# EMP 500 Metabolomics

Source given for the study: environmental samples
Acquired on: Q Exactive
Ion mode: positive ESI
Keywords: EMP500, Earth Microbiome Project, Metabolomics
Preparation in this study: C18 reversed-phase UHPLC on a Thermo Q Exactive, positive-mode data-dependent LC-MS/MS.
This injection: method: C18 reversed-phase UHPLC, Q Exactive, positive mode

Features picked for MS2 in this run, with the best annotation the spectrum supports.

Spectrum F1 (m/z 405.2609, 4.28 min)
69.0704|3.9(C5H9+) 81.0702|5.5(C6H9+) 91.0545|4.0(C7H7+) 95.0860|4.4(C7H11+) 119.0861|4.6(C9H11+) 149.0971|4.7(C10H13O+) 369.2383|17.3 387.2510|95.8(C22H36NaO4+ (H2O lost)) 388.2550|11.2 405.2619|100.0(C22H38NaO5+ (precursor))
Annotation: Likely formula C22H38O5 ([M+Na]+, ion C22H38NaO5+). Class: Fatty Acyls.
Candidates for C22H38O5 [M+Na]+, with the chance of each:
- CCCCCCC=CC1C(CC=CCCC(O)(O)C(=O)O)CCC1COC 7%
- 15(R)-15-methyl Prostaglandin F2-alpha methyl ester, CCCCCC(C)(O)C=CC1C(O)CC(O)C1CC=CCCCC(=O)OC 4%
- CCCC(C)(C)CCC=CC1CCC(=O)C1CCCCCC(O)(O)C(=O)O 4%
- 16,16-dimethyl Prostaglandin E1, CCCCC(C)(C)C(O)C=CC1C(O)CC(=O)C1CCCCCCC(=O)O 3%
- none of these 82%

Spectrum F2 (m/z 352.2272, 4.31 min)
67.0546|29.6(C5H7+) 81.0701|21.0(C6H9+) 95.0854|28.0(C7H11+) 105.0699|21.2(C8H9+) 121.0649|76.1(C8H9O+) 129.0701|21.6(C10H9+) 131.0856|21.7(C10H11+) 147.0805|12.2(C10H11O+) 334.2169|30.1(C23H28NO+ (H2O lost)) 352.2268|100.0(C23H30NO2+ (precursor))
Annotation: Ion formula probably C23H30NO2+.

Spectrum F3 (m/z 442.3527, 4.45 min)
57.0704|19.3(C4H9+) 85.0649|22.5(C5H9O+) 135.1168|10.5(C10H15+) 165.1276|9.4(C11H17O+) 177.1272|9.7(C12H17O+) 263.2002|27.7 347.2583|100.0(C22H35O3+ (C3H13NO2 lost)) 348.2618|10.7 365.2690|37.2(C22H37O4+ (C3H11NO lost)) 379.2845|21.8(C23H39O4+ (C2H9NO lost))
Annotation: Likely formula C25H44O5 ([M+NH4]+, ion C25H48NO5+).

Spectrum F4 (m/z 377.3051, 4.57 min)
81.0701|5.8(C6H9+) 95.0855|6.6(C7H11+) 119.0856|6.8(C9H11+) 121.1011|5.7(C9H13+) 133.1012|5.1(C10H13+) 175.1485|7.4(C13H19+) 191.1429|6.1(C13H19O+ (C11H22O2 lost)) 331.2995|34.4(C23H39O+ (CH2O2 lost)) 359.2950|100.0(C24H39O2+ (H2O lost)) 360.2985|13.4
Annotation: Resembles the [M+H-2H2O]+ spectrum of FA 18:2;O3 (m/z 293.2111); the precursor differs by +C6H12. (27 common, 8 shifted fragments) That gives C24H41O3+. The scaffold is a hypothesis.

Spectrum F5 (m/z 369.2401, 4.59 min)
81.0699|6.5(C6H9+) 93.0699|6.1(C7H9+) 95.0855|6.8(C7H11+) 119.0855|9.1(C9H11+) 131.0854|7.9(C10H11+) 133.1012|6.8(C10H13+) 159.1167|6.6(C12H15+) 329.2455|12.4 351.2301|23.0(C22H32NaO2+ (H2O lost)) 369.2402|100.0(C22H34NaO3+ (precursor))
Annotation: Likely formula C22H34O3 ([M+Na]+, ion C22H34NaO3+).

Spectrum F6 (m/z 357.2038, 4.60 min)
67.0547|43.4(C5H7+) 91.0543|43.5(C7H7+) 93.0699|46.4(C7H9+) 95.0858|31.8(C7H11+) 105.0702|33.9(C8H9+) 117.0699|42.9(C9H9+) 131.0855|37.8(C10H11+) 169.1013|33.5(C13H13+ (C7H17NaO4 lost)) 189.1275|48.6(C13H17O+ (C7H13NaO3 lost)) 357.2047|100.0(C20H30NaO4+ (precursor))
Annotation: Likely formula C20H30O4 ([M+Na]+, ion C20H30NaO4+).

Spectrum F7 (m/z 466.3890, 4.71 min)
168.1385|4.4(C10H18NO+) 224.2010|38.0(C14H26NO+) 292.2632|3.8 320.2581|15.7(C20H34NO2+ (C8H18O2 lost)) 338.2688|100.0(C20H36NO3+ (C8H16O lost)) 339.2724|10.0 466.3894|12.4(C28H52NO4+ (precursor))
Annotation: Ion formula probably C28H52NO4+.

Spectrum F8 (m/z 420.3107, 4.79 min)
69.0702|81.6(C5H9+) 81.0701|37.5(C6H9+) 83.0857|46.2(C6H11+) 95.0856|43.0(C7H11+) 97.1012|46.9(C7H13+) 182.0813|69.2(C9H12NO3+) 222.1125|40.9(C12H16NO3+ (C13H26O lost)) 390.3005|57.9(C24H40NO3+ (CH2O lost)) 402.3010|100.0(C25H40NO3+ (H2O lost)) 420.3137|95.4(C25H42NO4+ (precursor))
Annotation: Ion formula C25H42NO4+; adduct and structure open.

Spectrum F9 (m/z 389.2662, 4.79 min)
371.2559|100.0(C22H36NaO3+ (H2O lost)) 372.2598|10.3 389.2664|19.3(C22H38NaO4+ (precursor))
Annotation: Likely formula C22H38O4 ([M+Na]+, ion C22H38NaO4+).

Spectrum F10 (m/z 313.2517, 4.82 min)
131.0856|100.0(C10H11+ (C12H22O lost)) 143.0858|16.1(C11H11+ (C11H22O lost)) 145.1011|37.2(C11H13+ (C11H20O lost)) 187.1481|23.5(C14H19+ (C8H14O lost)) 201.1637|27.3(C15H21+ (C7H12O lost)) 211.1483|17.8(C16H19+ (C6H14O lost)) 213.1633|26.8(C16H21+ (C6H12O lost)) 215.1793|21.8(C16H23+ (C6H10O lost)) 295.2416|28.5(C22H31+ (H2O lost)) 313.2520|40.7(C22H33O+ (precursor))
Annotation: Ion formula C22H33O+; adduct and structure open.

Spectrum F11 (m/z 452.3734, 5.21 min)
80.9480|5.7 210.1855|7.0(C13H24NO+) 250.1801|4.4(C15H24NO2+) 306.2429|17.6(C19H32NO2+ (C8H18O2 lost)) 324.2532|100.0(C19H34NO3+ (C8H16O lost)) 325.2566|8.3 452.3733|13.2(C27H50NO4+ (precursor))
Annotation: Ion formula C27H50NO4+; adduct and structure open.
